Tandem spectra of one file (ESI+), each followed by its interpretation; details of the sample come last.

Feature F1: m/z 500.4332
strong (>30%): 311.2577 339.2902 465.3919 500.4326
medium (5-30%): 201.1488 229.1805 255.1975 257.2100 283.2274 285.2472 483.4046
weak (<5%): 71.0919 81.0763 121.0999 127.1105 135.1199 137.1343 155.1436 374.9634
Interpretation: Lipid: DG 26:1 (C29H54O5, [M+NH4]+). tR 337 s.
Fragment ions: m/z 500.4326 C29H58NO5+ precursor; m/z 483.4046 C29H55O5+; m/z 465.3919 C29H53O4+; m/z 339.2902 C21H39O3+; m/z 311.2577 C19H35O3+; m/z 283.2274 C17H31O3+; m/z 257.2100 C15H29O3+; m/z 229.1805 C13H25O3+; m/z 201.1488 C11H21O3+

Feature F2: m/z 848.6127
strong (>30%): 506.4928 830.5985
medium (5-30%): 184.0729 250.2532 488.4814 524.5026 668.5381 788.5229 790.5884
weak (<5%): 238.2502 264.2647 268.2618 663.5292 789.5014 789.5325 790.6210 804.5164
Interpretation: Likely formula C45H85NO13 ([M+H]+, ion C45H86NO13+). tR 337 s.
Fragment ions: m/z 830.5985 C45H84NO12+; m/z 524.5026 C33H66NO3+; m/z 506.4928 C33H64NO2+; m/z 488.4814 C33H62NO+; m/z 250.2532 C17H32N+

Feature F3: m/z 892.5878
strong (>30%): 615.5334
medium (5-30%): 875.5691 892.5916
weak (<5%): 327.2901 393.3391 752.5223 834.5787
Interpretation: PI 37:3, C46H83O13P, [M+NH4]+; phosphatidylinositol by its class-specific fragments. tR 352 s.
Fragment ions: m/z 892.5916 C46H87NO13P+ precursor; m/z 875.5691 C46H84O13P+; m/z 615.5334 C40H71O4+

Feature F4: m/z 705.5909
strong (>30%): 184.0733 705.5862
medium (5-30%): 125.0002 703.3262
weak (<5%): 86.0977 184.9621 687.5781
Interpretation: Lipid: SM 34:0;O2 (C39H81N2O6P, [M+H]+). tR 376 s.
Fragment ions: m/z 705.5862 C39H82N2O6P+ precursor; m/z 184.0733 C5H15NO4P+; m/z 125.0002 C2H6O4P+

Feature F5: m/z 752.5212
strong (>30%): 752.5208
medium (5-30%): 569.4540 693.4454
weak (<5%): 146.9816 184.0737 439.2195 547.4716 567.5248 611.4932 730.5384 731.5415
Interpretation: Likely formula C40H76NO8P ([M+Na]+, ion C40H76NNaO8P+). tR 351 s.
Fragment ions: m/z 752.5208 C40H76NNaO8P+ precursor; m/z 693.4454 C37H67NaO8P+; m/z 146.9816 C2H5NaO4P+

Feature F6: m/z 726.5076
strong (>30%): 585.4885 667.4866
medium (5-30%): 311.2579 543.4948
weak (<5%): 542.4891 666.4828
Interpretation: [M+H]+ of PE 35:4, C40H72NO8P (rule-based lipid annotation). tR 363 s.
Fragment ions: m/z 585.4885 C38H65O4+; m/z 311.2579 C19H35O3+

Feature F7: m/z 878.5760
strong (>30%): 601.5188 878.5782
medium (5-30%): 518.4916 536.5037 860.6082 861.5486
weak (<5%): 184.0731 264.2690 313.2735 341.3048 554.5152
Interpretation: Fragments are those of a phosphatidylinositol. Mass fits PI 36:3, C45H81O13P, as [M+NH4]+. tR 341 s.
Fragment ions: m/z 878.5782 C45H85NO13P+ precursor; m/z 861.5486 C45H82O13P+; m/z 601.5188 C39H69O4+; m/z 536.5037 C34H66NO3+; m/z 518.4916 C34H64NO2+

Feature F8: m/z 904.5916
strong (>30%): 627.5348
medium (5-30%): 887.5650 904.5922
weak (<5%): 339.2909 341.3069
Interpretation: Likely formula C47H83O13P ([M+NH4]+, ion C47H87NO13P+). tR 349 s.
Fragment ions: m/z 904.5922 C47H87NO13P+ precursor; m/z 887.5650 C47H84O13P+; m/z 627.5348 C41H71O4+

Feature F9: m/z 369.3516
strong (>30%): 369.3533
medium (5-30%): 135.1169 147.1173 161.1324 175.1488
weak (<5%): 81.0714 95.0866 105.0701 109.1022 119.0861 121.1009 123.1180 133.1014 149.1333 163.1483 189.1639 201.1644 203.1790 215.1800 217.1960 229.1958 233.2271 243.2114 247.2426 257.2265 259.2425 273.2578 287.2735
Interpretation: The ion is C27H45+. tR 365 s.
Fragment ions: m/z 369.3533 C27H45+ precursor; m/z 287.2735 C21H35+; m/z 273.2578 C20H33+; m/z 259.2425 C19H31+; m/z 257.2265 C19H29+; m/z 247.2426 C18H31+; m/z 243.2114 C18H27+; m/z 233.2271 C17H29+; m/z 229.1958 C17H25+; m/z 217.1960 C16H25+; m/z 215.1800 C16H23+; m/z 203.1790 C15H23+; m/z 201.1644 C15H21+; m/z 189.1639 C14H21+; m/z 175.1488 C13H19+; m/z 163.1483 C12H19+; m/z 161.1324 C12H17+; m/z 149.1333 C11H17+; m/z 147.1173 C11H15+; m/z 135.1169 C10H15+; m/z 133.1014 C10H13+; m/z 121.1009 C9H13+; m/z 119.0861 C9H11+; m/z 109.1022 C8H13+; m/z 105.0701 C8H9+; m/z 95.0866 C7H11+

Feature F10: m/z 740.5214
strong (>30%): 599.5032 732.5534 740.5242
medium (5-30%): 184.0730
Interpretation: The ion is C41H75NO8P+. tR 373 s.
Fragment ions: m/z 740.5242 C41H75NO8P+ precursor; m/z 599.5032 C39H67O4+; m/z 184.0730 C5H15NO4P+

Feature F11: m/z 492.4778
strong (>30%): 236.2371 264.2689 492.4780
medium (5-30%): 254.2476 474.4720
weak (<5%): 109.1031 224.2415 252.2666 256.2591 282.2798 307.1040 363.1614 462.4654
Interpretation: The ion is C32H62NO2+. tR 378 s.
Fragment ions: m/z 492.4780 C32H62NO2+ precursor; m/z 462.4654 C31H60NO+; m/z 282.2798 C18H36NO+; m/z 264.2689 C18H34N+; m/z 254.2476 C16H32NO+; m/z 236.2371 C16H30N+

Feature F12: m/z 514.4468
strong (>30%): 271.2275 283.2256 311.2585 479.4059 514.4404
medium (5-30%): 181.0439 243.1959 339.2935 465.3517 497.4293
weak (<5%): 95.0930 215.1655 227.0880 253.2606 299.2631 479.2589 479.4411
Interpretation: Fragments are those of a diacylglycerol. Mass fits DG 27:1, C30H56O5, as [M+NH4]+. Only the total of carbons and double bonds is known. tR 352 s.
Fragment ions: m/z 311.2585 C19H35O3+; m/z 283.2256 C17H31O3+; m/z 271.2275 C16H31O3+; m/z 243.1959 C14H27O3+

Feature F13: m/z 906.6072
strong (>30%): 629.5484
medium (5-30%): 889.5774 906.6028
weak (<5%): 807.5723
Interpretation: phosphatidylinositol; PI 38:3; C47H85O13P; [M+NH4]+. tR 370 s.
Fragment ions: m/z 906.6028 C47H89NO13P+ precursor; m/z 889.5774 C47H86O13P+; m/z 629.5484 C41H73O4+

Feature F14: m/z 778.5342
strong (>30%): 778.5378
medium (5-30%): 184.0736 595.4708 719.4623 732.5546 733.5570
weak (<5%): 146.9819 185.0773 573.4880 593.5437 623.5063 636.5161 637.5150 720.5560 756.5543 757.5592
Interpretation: The ion is C44H77NO8P+. tR 371 s.
Fragment ions: m/z 778.5378 C44H77NO8P+ precursor; m/z 719.4623 C41H68O8P+; m/z 636.5161 C38H71NO4P+; m/z 623.5063 C41H67O4+; m/z 573.4880 C37H65O4+; m/z 184.0736 C5H15NO4P+

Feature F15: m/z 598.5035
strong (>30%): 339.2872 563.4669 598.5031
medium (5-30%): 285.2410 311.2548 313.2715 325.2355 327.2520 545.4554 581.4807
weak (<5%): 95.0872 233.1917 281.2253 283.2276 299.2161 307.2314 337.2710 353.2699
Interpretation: Likely formula C35H64O6 ([M+NH4]+, ion C35H68NO6+). tR 335 s.
Fragment ions: m/z 598.5031 C35H68NO6+ precursor; m/z 581.4807 C35H65O6+; m/z 563.4669 C35H63O5+; m/z 545.4554 C35H61O4+; m/z 353.2699 C21H37O4+; m/z 327.2520 C19H35O4+; m/z 285.2410 C17H33O3+

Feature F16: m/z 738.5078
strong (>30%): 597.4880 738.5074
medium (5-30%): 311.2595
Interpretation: The ion is C41H73NO8P+. Class: Glycerophospholipids. tR 355 s.
Fragment ions: m/z 738.5074 C41H73NO8P+ precursor; m/z 597.4880 C39H65O4+; m/z 311.2595 C19H35O3+

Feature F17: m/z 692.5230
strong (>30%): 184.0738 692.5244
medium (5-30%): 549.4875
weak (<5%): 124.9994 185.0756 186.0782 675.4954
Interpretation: phosphatidylcholine; PC 29:0; C37H74NO8P; [M+H]+. tR 340 s.
Fragment ions: m/z 692.5244 C37H75NO8P+ precursor; m/z 549.4875 C35H65O4+; m/z 184.0738 C5H15NO4P+

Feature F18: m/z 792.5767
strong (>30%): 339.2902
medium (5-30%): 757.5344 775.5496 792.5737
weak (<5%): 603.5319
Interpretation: Likely formula C42H79O10P ([M+NH4]+, ion C42H83NO10P+). Class: Glycerophospholipids. tR 338 s.
Fragment ions: m/z 792.5737 C42H83NO10P+ precursor; m/z 775.5496 C42H80O10P+; m/z 757.5344 C42H78O9P+; m/z 339.2902 C21H39O3+

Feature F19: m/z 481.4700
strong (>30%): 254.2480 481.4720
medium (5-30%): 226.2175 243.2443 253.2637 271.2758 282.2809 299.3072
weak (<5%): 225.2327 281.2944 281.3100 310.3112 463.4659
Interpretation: Likely formula C30H60N2O2 ([M+H]+, ion C30H61N2O2+). tR 352 s.
Chance of each structure for C30H60N2O2 [M+H]+: 0.20 CCCCCCCCCCCCCCCC(=O)NCCNC(=O)CCCCCCCCCCC (in silico); 0.09 N-[2-(tetradecanoylamino)ethyl]tetradecanamide, CCCCCCCCCCCCCC(=O)NCCNC(=O)CCCCCCCCCCCCC; 0.71 something else
Fragment ions: m/z 481.4720 C30H61N2O2+ precursor; m/z 299.3072 C18H39N2O+; m/z 282.2809 C18H36NO+; m/z 281.2944 C18H37N2+; m/z 271.2758 C16H35N2O+; m/z 254.2480 C16H32NO+; m/z 253.2637 C16H33N2+; m/z 243.2443 C14H31N2O+; m/z 226.2175 C14H28NO+; m/z 225.2327 C14H29N2+

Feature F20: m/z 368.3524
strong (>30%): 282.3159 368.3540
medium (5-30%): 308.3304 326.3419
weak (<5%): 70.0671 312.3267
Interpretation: The ion is C23H46NO2+. tR 337 s.
Fragment ions: m/z 368.3540 C23H46NO2+ precursor; m/z 326.3419 C21H44NO+; m/z 308.3304 C21H42N+; m/z 282.3159 C19H40N+

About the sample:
Species: Homo sapiens
Material: cultured liver cells
Method: positive mode QTOF
Strain: HepG2
Project: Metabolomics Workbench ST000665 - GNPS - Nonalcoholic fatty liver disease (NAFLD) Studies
